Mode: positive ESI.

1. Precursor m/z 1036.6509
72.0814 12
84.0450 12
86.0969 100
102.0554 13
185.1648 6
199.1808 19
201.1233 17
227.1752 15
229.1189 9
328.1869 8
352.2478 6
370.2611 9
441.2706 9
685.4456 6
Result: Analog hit: Surfactin B | CC(C)CCCCCCCCC1CC(=O)NC(CCC(=O)O)C(=O)NC(CC(C)C)C(=O)NC(CC(C)C)C(=O)NC(C(C)C)C(=O)NC(CC(=O)O)C(=O)NC(CC(C)C)C(=O)NC(CC(C)C)C(=O)O1 | [M+H]+ | delta +13.9793 | +O -H2. So [M+H]+ of C52H89N7O14. Probably CH2 oxidized to a carbonyl; the site is not known. The link is tentative. Retention 6.1 min.
Peak assignments: 84.0450 C4H6NO+; 86.0969 C5H12N+; 102.0554 C4H8NO2+; 185.1648 C10H21N2O+; 199.1808 C11H23N2O+; 201.1233 C9H17N2O3+; 227.1752 C12H23N2O2+; 229.1189 C10H17N2O4+; 328.1869 C15H26N3O5+

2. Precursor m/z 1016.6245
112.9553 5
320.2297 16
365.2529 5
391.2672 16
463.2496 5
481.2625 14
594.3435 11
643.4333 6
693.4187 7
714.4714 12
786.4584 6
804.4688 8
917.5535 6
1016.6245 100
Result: C50H87N7NaO13+; most likely C50H87N7O13 as [M+Na]+. No structure assigned. Likely class: Peptidomimetics. Confidence 0.97. Retention 6.2 min.
Chance of each structure for C50H87N7O13 [M+Na]+: CC(C)CCCCCCCC1CC(=O)NC(CCC(=O)O)C(=O)NC(CC(C)C)C(=O)NC(CC(C)C)C(=O)NC(C(C)C)C(=O)NC(CC(=O)O)C(=O)NC(CC(C)C)C(=O)NC(C(C)C)C(=O)O1: 43%; CCC(C)CCCCCCC1CC(=O)NC(CCC(=O)O)C(=O)NC(CC(C)C)C(=O)NC(CC(C)C)C(=O)NC(C(C)C)C(=O)NC(CC(=O)O)C(=O)NC(CC(C)C)C(=O)NC(C(C)C)C(=O)O1: 6%; other: 51%
Peak assignments: 320.2297 C13H30N5O4+; 391.2672 C16H35N6O5+; 1016.6245 C50H87N7NaO13+ precursor

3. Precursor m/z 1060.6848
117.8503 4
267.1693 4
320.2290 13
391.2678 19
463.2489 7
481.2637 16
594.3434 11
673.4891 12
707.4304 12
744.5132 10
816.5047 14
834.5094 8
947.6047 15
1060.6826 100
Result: Level 3: related to the [M+Na]+ ion of Surfactin B, CC(C)CCCCCCCCC1CC(=O)NC(CCC(=O)O)C(=O)NC(CC(C)C)C(=O)NC(CC(C)C)C(=O)NC(C(C)C)C(=O)NC(CC(=O)O)C(=O)NC(CC(C)C)C(=O)NC(CC(C)C)C(=O)O1, with +CH4 (+16.0313 Da). That gives C53H95N7O13 ([M+Na]+). The formula is firmer than the structure. Retention 6.2 min.
Peak assignments: 267.1693 C12H21N5O2+•; 320.2290 C13H30N5O4+; 594.3434 C22H49N7NaO10+; 816.5047 C36H71N7NaO12+; 947.6047 C47H84N6NaO12+ (loss of C6H11NO); 1060.6826 C53H95N7NaO13+ precursor

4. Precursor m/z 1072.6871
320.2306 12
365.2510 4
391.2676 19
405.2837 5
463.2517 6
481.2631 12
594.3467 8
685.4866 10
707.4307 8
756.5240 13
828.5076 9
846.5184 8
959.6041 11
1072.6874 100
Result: Surfactin D, CC(C)CCCCCCCCCCC1CC(=O)NC(CCC(=O)O)C(=O)NC(CC(C)C)C(=O)NC(CC(C)C)C(=O)NC(C(C)C)C(=O)NC(CC(=O)O)C(=O)NC(CC(C)C)C(=O)NC(CC(C)C)C(=O)O1 or a close isomer (C54H95N7O13, [M+Na]+). Confidence 0.90. Retention 6.3 min.
Chance of each structure for C54H95N7O13 [M+Na]+: Surfactin D, CC(C)CCCCCCCCCCC1CC(=O)NC(CCC(=O)O)C(=O)NC(CC(C)C)C(=O)NC(CC(C)C)C(=O)NC(C(C)C)C(=O)NC(CC(=O)O)C(=O)NC(CC(C)C)C(=O)NC(CC(C)C)C(=O)O1: 34%; CCC(C)CCCCCCCCC1CC(=O)NC(CCC(=O)OC)C(=O)NC(CC(C)C)C(=O)NC(CC(C)C)C(=O)NC(C(C)C)C(=O)NC(CC(=O)O)C(=O)NC(CC(C)C)C(=O)NC(CC(C)C)C(=O)O1: 9%; CCCC1NC(=O)C(CCC(=O)O)NC(=O)CC(CCCCCCCCCCCC(C)C)OC(=O)C(C(C)C)NC(=O)C(CC(C)C)NC(=O)C(CC(=O)O)NC(=O)C(CC(C)C)NC(=O)C(CC(C)C)NC1=O: 7%; CCC(C)C1NC(=O)C(CC(C)C)NC(=O)C(CC(=O)O)NC(=O)C(C(C)C)NC(=O)C(CC(C)C)NC(=O)C(CC(C)C)NC(=O)C(CCC(=O)O)NC(=O)CC(CCCCCCCCCCC(C)C)OC1=O (in silico): 4%; CCC(C)CCCCCCCCC1CC(=O)NC(CCC(=O)OC)C(=O)NC(CC(C)C)C(=O)NC(CC(C)C)C(=O)NC(C(C)C)C(=O)NC(CC(=O)O)C(=O)NC(CC(C)C)C(=O)NC(C(C)CC)C(=O)O1: 4%; other: 42%
Peak assignments: 365.2510 C14H33N6O5+; 959.6041 C48H84N6NaO12+ (loss of C6H11NO); 1072.6874 C54H95N7NaO13+ precursor

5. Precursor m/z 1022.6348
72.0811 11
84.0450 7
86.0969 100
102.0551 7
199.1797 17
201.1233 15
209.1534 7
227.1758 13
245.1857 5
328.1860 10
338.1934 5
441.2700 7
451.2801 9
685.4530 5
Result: Tentative composition C51H88N7O14+. Confidence 0.61. Retention 6.0 min.
Peak assignments: 72.0811 C4H10N+; 84.0450 C4H6NO+; 86.0969 C5H12N+; 102.0551 C4H8NO2+; 201.1233 C9H17N2O3+; 209.1534 C13H21O2+; 227.1758 C12H23N2O2+; 245.1857 C12H25N2O3+; 328.1860 C13H24N6O4+•; 441.2700 C20H41O10+; 451.2801 C24H39N2O6+

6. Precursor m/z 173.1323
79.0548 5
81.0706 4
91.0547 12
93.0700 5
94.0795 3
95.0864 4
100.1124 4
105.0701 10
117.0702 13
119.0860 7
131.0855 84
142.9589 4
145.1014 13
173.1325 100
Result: The ion is C13H17+. Confidence 0.99. Retention 6.3 min.
Peak assignments: 79.0548 C6H7+ (loss of C7H10); 81.0706 C6H9+ (loss of C7H8); 91.0547 C7H7+ (loss of C6H10); 93.0700 C7H9+ (loss of C6H8); 95.0864 C7H11+ (loss of C6H6); 105.0701 C8H9+ (loss of C5H8); 117.0702 C9H9+ (loss of C4H8); 119.0860 C9H11+ (loss of C4H6); 131.0855 C10H11+ (loss of C3H6); 145.1014 C11H13+ (loss of C2H4); 173.1325 C13H17+ precursor

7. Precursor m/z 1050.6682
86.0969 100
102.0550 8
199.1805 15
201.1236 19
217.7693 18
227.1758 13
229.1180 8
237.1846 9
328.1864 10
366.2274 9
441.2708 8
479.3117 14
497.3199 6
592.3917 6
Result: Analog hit: Surfactin B | CC(C)CCCCCCCCC1CC(=O)NC(CCC(=O)O)C(=O)NC(CC(C)C)C(=O)NC(CC(C)C)C(=O)NC(C(C)C)C(=O)NC(CC(=O)O)C(=O)NC(CC(C)C)C(=O)NC(CC(C)C)C(=O)O1 | [M+H]+ | delta +27.9949 | +CO. Likely C53H91N7O14, observed as [M+H]+. The formula is firmer than the structure. Retention 6.1 min.
Peak assignments: 86.0969 C5H12N+; 102.0550 C4H8NO2+; 199.1805 C11H23N2O+; 201.1236 C9H17N2O3+; 227.1758 C12H23N2O2+; 229.1180 C10H17N2O4+; 237.1846 C15H25O2+; 328.1864 C15H26N3O5+; 366.2274 C20H32NO5+; 479.3117 C26H43N2O6+; 592.3917 C27H54N5O9+

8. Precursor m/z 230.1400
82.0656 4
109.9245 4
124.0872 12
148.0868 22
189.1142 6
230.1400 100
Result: The ion is C12H16N5+. Confidence 0.94. Retention 8.2 min.
Peak assignments: 82.0656 C5H8N+ (loss of C7H8N4); 124.0872 C6H10N3+ (loss of C6H6N2); 148.0868 C8H10N3+ (loss of C4H6N2); 189.1142 C10H13N4+ (loss of C2H3N); 230.1400 C12H16N5+ precursor

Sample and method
Listed for the study as a whole: Botrytis cinerea, Bacillus subtilis
Instrument: Q Exactive HF
Method: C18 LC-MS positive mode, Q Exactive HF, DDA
Data set: Botrytis-Bacillus - Interaction
